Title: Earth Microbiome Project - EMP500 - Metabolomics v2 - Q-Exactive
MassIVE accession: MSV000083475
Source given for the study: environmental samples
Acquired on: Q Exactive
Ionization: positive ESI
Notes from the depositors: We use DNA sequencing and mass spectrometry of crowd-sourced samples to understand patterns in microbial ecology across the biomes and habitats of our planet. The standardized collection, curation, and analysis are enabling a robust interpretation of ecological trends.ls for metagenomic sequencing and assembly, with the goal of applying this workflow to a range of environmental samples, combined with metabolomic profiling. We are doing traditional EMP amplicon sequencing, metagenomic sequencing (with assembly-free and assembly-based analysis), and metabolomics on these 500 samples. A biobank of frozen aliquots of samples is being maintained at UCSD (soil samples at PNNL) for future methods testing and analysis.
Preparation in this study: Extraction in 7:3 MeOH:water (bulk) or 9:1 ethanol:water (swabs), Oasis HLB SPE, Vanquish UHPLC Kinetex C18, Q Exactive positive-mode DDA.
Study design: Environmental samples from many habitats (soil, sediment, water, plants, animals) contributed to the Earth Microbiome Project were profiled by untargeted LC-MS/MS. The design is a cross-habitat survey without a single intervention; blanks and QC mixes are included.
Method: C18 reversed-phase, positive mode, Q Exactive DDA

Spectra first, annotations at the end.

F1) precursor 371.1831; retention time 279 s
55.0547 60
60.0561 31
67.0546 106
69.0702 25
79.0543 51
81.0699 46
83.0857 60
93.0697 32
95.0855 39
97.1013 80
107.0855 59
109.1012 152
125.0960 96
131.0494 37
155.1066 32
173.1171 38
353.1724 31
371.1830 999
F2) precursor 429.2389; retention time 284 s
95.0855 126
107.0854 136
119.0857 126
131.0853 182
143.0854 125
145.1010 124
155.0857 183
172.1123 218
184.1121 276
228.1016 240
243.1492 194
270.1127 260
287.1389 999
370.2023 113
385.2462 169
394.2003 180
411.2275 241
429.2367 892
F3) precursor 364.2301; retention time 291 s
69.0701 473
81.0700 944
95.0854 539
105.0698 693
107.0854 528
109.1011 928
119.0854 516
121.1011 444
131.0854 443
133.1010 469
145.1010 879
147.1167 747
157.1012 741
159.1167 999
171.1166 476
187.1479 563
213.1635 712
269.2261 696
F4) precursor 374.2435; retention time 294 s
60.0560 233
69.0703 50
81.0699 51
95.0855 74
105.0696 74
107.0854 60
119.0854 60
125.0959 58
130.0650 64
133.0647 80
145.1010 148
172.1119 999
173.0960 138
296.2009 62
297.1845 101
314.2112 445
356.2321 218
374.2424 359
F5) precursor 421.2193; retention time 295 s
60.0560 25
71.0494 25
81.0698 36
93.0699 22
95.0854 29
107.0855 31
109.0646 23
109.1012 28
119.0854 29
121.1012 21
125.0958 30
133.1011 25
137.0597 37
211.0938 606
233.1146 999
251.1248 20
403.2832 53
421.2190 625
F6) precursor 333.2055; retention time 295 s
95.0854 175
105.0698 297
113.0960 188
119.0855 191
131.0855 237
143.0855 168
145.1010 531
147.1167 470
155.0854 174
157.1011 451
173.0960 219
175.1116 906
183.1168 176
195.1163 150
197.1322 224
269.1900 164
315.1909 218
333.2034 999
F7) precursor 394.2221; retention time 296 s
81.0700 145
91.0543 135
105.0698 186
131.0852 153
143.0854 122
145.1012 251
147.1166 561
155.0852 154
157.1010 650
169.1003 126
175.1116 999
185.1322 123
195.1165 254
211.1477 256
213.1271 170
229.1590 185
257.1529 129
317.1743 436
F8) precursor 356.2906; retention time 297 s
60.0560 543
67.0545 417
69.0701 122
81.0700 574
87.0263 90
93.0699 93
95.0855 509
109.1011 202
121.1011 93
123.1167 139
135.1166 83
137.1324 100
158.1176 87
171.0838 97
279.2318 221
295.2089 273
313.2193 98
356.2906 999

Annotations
F1 (371.1831): Ion C20H28NaO5+, likely [M+Na]+ of C20H28O5; structure open.
Peak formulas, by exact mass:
55.0547 = C4H7+
67.0546 = C5H7+
69.0702 = C5H9+
79.0543 = C6H7+
81.0699 = C6H9+
83.0857 = C6H11+
93.0697 = C7H9+
95.0855 = C7H11+
97.1013 = C7H13+
107.0855 = C8H11+
109.1012 = C8H13+
125.0960 = C8H13O+
131.0494 = C9H7O+
155.1066 = C9H15O2+
173.1171 = C9H17O3+ loss of C11H11NaO2
353.1724 = C20H26NaO4+ loss of H2O
371.1830 = C20H28NaO5+ (precursor)
F2 (429.2389): Ion formula C24H33N2O5+; adduct and structure open.
Peak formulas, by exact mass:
95.0855 = C7H11+
107.0854 = C8H11+
119.0857 = C9H11+
131.0853 = C10H11+
143.0854 = C11H11+
145.1010 = C11H13+
155.0857 = C12H11+
172.1123 = C12H14N+
184.1121 = C13H14N+
228.1016 = C14H14NO2+
243.1492 = C15H19N2O+ loss of C9H14O4
270.1127 = C16H16NO3+ loss of C8H17NO2
287.1389 = C16H19N2O3+ loss of C8H14O2
370.2023 = C22H28NO4+ loss of C2H5NO
394.2003 = C24H28NO4+ loss of H2O + NH3
411.2275 = C24H31N2O4+ loss of H2O
429.2367 = C24H33N2O5+ (precursor)
F3 (364.2301): Best formula C21H33NO2S as [M+H]+; not identified further.
Peak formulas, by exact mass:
69.0701 = C5H9+
81.0700 = C6H9+
95.0854 = C7H11+
105.0698 = C8H9+
107.0854 = C8H11+
109.1011 = C8H13+
119.0854 = C9H11+
121.1011 = C9H13+
131.0854 = C10H11+
133.1010 = C10H13+
145.1010 = C11H13+
147.1167 = C11H15+
157.1012 = C12H13+
159.1167 = C12H15+
171.1166 = C13H15+ loss of C8H19NO2S
187.1479 = C14H19+ loss of C7H15NO2S
213.1635 = C16H21+ loss of C5H13NO2S
269.2261 = C20H29+ loss of CH5NO2S
F4 (374.2435): Ion C21H32N3O3+, likely [M+H]+ of C21H31N3O3; structure open.
Peak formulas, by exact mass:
69.0703 = C5H9+
81.0699 = C6H9+
95.0855 = C7H11+
105.0696 = C8H9+
107.0854 = C8H11+
119.0854 = C9H11+
125.0959 = C8H13O+
130.0650 = C9H8N+
133.0647 = C9H9O+
145.1010 = C11H13+
172.1119 = C12H14N+
173.0960 = C12H13O+
296.2009 = C20H26NO+ loss of CH6N2O2
297.1845 = C20H25O2+ loss of CH7N3O
314.2112 = C20H28NO2+ loss of CH4N2O
356.2321 = C21H30N3O2+ loss of H2O
374.2424 = C21H32N3O3+ (precursor)
F5 (421.2193): Ion C21H34NaO7+, likely [M+Na]+ of C21H34O7; structure open.
Peak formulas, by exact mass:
211.0938 = C9H16NaO4+
233.1146 = C12H18NaO3+ loss of C9H16O4
421.2190 = C21H34NaO7+ (precursor)
F6 (333.2055): Unassigned.
F7 (394.2221): Ion C21H32NO6+, likely [M+NH4]+ of C21H28O6; structure open.
Peak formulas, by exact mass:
81.0700 = C6H9+
91.0543 = C7H7+
105.0698 = C8H9+
131.0852 = C10H11+
143.0854 = C11H11+
145.1012 = C11H13+
147.1166 = C11H15+
155.0852 = C12H11+
157.1010 = C12H13+
169.1003 = C13H13+
175.1116 = C12H15O+
185.1322 = C14H17+
195.1165 = C15H15+ loss of C6H17NO6
211.1477 = C16H19+ loss of C5H13NO6
213.1271 = C15H17O+ loss of C6H15NO5
229.1590 = C16H21O+ loss of C5H11NO5
257.1529 = C17H21O2+ loss of C4H11NO4
317.1743 = C19H25O4+ loss of C2H7NO2
F8 (356.2906): Ion C19H38N3O3+, likely [M+H]+ of C19H37N3O3; structure open.
Structure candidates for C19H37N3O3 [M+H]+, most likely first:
NC(N)=NCC(=CC(=O)O)CCCCCCCCCCCCCCO (0.11)
other (0.89)
Peak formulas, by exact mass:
67.0545 = C5H7+
69.0701 = C5H9+
81.0700 = C6H9+
93.0699 = C7H9+
95.0855 = C7H11+
109.1011 = C8H13+
121.1011 = C9H13+
123.1167 = C9H15+
135.1166 = C10H15+
137.1324 = C10H17+
158.1176 = C8H16NO2+ loss of C11H22N2O
279.2318 = C18H31O2+ loss of CH7N3O
356.2906 = C19H38N3O3+ (precursor)
